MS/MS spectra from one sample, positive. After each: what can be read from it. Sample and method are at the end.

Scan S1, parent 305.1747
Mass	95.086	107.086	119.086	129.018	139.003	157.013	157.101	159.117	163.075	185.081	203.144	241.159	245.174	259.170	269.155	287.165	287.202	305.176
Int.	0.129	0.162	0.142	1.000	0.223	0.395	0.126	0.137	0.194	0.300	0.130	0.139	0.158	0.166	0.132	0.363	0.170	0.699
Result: Composition C18H25O4+; not identified further. Retention 8.8 min.

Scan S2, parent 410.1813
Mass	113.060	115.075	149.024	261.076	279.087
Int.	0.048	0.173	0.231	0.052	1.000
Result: Tentative composition C20H28NO8+. Retention 8.5 min.

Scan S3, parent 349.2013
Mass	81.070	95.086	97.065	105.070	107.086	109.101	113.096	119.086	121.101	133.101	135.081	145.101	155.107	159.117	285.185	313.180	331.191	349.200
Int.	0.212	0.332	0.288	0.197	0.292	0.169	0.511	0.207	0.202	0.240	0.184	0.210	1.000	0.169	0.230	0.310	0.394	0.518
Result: Fragments: 155.107 C9H15O2+, 113.096 C7H13O+. Composition C20H29O5+; not identified further. Retention 8.8 min.

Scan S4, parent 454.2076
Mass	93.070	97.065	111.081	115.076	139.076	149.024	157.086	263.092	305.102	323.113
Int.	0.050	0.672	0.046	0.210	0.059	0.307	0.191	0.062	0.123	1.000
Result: Ion C22H32NO9+, likely [M+NH4]+ of C22H28O9; structure open. Retention 8.5 min.

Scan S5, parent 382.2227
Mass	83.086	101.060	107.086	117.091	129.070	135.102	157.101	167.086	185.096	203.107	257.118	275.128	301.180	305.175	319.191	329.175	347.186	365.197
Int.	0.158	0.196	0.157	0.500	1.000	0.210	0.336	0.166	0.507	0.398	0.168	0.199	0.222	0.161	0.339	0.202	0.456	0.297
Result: Assigned ions: 347.186 C20H27O5+, 185.096 C13H13O+, 129.070 C10H9+, 117.091 C6H13O2+. Ion C20H32NO6+, likely [M+NH4]+ of C20H28O6; structure open. Retention 8.8 min.

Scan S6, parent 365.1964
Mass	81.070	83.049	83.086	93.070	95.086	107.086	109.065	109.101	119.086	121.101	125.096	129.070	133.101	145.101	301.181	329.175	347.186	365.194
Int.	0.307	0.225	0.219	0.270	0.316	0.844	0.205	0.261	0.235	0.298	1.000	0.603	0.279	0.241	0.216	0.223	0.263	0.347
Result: Ion C20H29O6+, likely [M+H]+ of C20H28O6; structure open. Retention 8.5 min.

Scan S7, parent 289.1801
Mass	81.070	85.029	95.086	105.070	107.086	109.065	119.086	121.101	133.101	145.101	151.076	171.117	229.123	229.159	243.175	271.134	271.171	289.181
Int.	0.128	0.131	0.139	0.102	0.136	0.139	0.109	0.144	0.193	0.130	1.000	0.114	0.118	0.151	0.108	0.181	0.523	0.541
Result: Composition C18H25O3+; not identified further. Retention 8.7 min.

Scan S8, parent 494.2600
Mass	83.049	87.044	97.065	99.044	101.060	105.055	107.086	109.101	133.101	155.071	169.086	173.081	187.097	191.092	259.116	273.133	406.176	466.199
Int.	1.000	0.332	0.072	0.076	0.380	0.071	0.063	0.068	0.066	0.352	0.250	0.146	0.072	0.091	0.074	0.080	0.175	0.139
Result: Fragments: 155.071 C8H11O3+, 101.060 C5H9O2+, 83.049 C5H7O+. Ion C22H40NO11+, likely [M+NH4]+ of C22H36O11; structure open. Retention 8.6 min.

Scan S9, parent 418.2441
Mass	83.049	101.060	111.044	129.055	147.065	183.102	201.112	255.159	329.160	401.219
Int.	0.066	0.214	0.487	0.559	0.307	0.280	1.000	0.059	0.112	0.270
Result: Composition C20H36NO8+; not identified further. Retention 8.5 min.

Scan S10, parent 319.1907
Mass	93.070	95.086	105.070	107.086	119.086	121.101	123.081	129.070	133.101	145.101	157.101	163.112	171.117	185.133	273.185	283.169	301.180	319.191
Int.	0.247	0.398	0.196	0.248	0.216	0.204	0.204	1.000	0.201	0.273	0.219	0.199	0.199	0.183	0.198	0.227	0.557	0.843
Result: Composition C19H27O4+; not identified further. Retention 8.6 min.

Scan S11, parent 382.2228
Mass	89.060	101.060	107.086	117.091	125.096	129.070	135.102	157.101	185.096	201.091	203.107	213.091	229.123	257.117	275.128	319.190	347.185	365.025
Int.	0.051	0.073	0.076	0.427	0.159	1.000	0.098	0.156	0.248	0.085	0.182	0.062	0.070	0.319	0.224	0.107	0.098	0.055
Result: Ion C20H32NO6+, likely [M+NH4]+ of C20H28O6; structure open. Retention 8.6 min.

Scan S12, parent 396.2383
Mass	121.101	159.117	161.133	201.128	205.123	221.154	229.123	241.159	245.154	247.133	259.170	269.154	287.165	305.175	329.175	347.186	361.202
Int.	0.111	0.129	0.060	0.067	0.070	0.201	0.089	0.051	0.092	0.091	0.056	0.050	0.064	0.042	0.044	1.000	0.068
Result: Ion C21H34NO6+, likely [M+NH4]+ of C21H30O6; structure open. Retention 8.8 min.

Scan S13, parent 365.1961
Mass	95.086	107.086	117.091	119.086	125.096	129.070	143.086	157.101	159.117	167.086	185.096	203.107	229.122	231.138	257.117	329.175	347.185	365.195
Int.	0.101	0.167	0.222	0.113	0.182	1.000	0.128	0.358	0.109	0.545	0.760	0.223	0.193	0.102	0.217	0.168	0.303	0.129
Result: Fragments: 347.185 C20H27O5+, 203.107 C13H15O2+, 185.096 C13H13O+, 167.086 C13H11+, 157.101 C12H13+, 129.070 C10H9+. Ion C20H29O6+, likely [M+H]+ of C20H28O6; structure open. Retention 8.7 min.

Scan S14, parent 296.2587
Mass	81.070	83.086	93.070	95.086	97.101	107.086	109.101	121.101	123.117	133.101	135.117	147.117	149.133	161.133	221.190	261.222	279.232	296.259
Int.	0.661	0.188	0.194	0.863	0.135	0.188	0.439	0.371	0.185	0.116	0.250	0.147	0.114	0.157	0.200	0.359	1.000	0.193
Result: Assigned ions: 279.232 C18H31O2+, 261.222 C18H29O+, 121.101 C9H13+, 109.101 C8H13+, 95.086 C7H11+, 81.070 C6H9+. Composition C18H34NO2+; not identified further. Retention 8.8 min.

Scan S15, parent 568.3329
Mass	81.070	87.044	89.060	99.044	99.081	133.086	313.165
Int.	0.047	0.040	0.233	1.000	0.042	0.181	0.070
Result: Ion C26H50NO12+, likely [M+NH4]+ of C26H46O12; structure open. Retention 8.5 min.

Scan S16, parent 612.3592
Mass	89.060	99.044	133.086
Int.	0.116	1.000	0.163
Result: Ion C28H54NO13+, likely [M+NH4]+ of C28H50O13; structure open. Retention 8.7 min.

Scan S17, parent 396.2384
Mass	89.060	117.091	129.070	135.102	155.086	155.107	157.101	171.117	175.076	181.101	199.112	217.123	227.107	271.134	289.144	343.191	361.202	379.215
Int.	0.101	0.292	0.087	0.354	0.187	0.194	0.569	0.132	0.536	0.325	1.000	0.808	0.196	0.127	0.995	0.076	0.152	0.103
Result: Ion C21H34NO6+, likely [M+NH4]+ of C21H30O6; structure open. Retention 8.7 min.

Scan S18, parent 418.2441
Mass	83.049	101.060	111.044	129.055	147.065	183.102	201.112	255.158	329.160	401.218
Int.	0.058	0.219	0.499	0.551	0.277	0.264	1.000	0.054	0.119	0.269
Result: Fragments: 201.112 C10H17O4+, 129.055 C6H9O3+, 111.044 C6H7O2+. Composition C20H36NO8+; not identified further. Retention 8.7 min.

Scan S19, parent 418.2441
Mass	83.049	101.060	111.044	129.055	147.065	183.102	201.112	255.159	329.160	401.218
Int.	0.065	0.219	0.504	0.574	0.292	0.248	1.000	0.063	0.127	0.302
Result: Peaks explained: 401.218 C20H33O8+, 201.112 C10H17O4+, 129.055 C6H9O3+, 111.044 C6H7O2+. Composition C20H36NO8+; not identified further. Retention 8.8 min.

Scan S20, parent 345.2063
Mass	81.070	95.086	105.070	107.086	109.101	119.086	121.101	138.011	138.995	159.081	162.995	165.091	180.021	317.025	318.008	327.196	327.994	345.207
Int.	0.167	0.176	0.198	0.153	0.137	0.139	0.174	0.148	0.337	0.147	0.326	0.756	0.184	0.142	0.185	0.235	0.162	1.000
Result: Composition C21H29O4+; not identified further. Retention 8.8 min.

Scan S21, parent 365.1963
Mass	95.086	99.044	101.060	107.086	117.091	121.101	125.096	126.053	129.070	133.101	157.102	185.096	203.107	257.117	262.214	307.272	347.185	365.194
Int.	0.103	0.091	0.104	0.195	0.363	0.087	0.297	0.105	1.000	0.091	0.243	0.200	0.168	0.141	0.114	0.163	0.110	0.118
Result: Ion C20H29O6+, likely [M+H]+ of C20H28O6; structure open. Retention 8.6 min.

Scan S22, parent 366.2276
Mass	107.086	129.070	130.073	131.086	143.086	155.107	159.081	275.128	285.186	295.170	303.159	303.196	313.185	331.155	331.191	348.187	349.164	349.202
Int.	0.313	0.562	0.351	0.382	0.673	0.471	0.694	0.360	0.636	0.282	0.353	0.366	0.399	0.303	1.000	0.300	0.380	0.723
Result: Ion C20H32NO5+, likely [M+NH4]+ of C20H28O5; structure open. Retention 8.7 min.

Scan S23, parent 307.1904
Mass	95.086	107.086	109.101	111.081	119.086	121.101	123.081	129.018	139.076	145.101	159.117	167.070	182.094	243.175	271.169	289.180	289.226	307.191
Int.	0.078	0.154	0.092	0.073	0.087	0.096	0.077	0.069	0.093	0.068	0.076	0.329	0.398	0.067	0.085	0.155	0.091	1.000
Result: Composition C18H27O4+; not identified further. Retention 8.7 min.

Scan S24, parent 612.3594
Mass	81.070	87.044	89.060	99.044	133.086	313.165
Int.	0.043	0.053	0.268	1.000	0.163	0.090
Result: Ion C28H54NO13+, likely [M+NH4]+ of C28H50O13; structure open. Retention 8.6 min.

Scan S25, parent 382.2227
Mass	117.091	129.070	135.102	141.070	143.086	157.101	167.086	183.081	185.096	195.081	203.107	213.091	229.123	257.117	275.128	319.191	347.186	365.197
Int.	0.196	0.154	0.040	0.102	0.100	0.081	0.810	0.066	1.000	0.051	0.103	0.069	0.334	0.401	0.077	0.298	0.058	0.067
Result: Peaks explained: 319.191 C19H27O4+, 185.096 C13H13O+, 167.086 C13H11+, 117.091 C6H13O2+. Ion C20H32NO6+, likely [M+NH4]+ of C20H28O6; structure open. Retention 8.7 min.

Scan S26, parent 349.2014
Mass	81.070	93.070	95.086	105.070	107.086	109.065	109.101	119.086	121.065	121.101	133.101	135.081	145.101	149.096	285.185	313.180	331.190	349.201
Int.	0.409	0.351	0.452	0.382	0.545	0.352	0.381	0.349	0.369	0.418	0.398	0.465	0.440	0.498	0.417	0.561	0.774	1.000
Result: Assigned ions: 331.190 C20H27O4+, 313.180 C20H25O3+, 107.086 C8H11+. Composition C20H29O5+; not identified further. Retention 8.5 min.

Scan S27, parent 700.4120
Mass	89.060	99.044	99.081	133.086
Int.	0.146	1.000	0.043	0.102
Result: Ion C32H62NO15+, likely [M+NH4]+ of C32H58O15; structure open. Likely class: Carboxylic acids and derivatives. Retention 8.6 min.

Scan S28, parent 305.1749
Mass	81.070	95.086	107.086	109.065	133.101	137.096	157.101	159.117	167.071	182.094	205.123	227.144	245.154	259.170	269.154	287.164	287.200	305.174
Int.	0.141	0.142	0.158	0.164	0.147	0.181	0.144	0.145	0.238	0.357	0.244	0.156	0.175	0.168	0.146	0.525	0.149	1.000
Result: Composition C18H25O4+; not identified further. Retention 8.6 min.

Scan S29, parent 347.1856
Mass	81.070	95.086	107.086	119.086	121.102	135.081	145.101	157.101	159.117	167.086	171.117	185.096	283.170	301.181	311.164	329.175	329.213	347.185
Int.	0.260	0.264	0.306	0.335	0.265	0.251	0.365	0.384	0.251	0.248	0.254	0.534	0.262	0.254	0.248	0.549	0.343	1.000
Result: Fragment formulas: 329.175 C20H25O4+, 185.096 C13H13O+, 157.101 C12H13+, 145.101 C11H13+. Composition C20H27O5+; not identified further. Retention 8.7 min.

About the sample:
Source given for the study: environmental samples
Mass spectrometer: Q Exactive
Study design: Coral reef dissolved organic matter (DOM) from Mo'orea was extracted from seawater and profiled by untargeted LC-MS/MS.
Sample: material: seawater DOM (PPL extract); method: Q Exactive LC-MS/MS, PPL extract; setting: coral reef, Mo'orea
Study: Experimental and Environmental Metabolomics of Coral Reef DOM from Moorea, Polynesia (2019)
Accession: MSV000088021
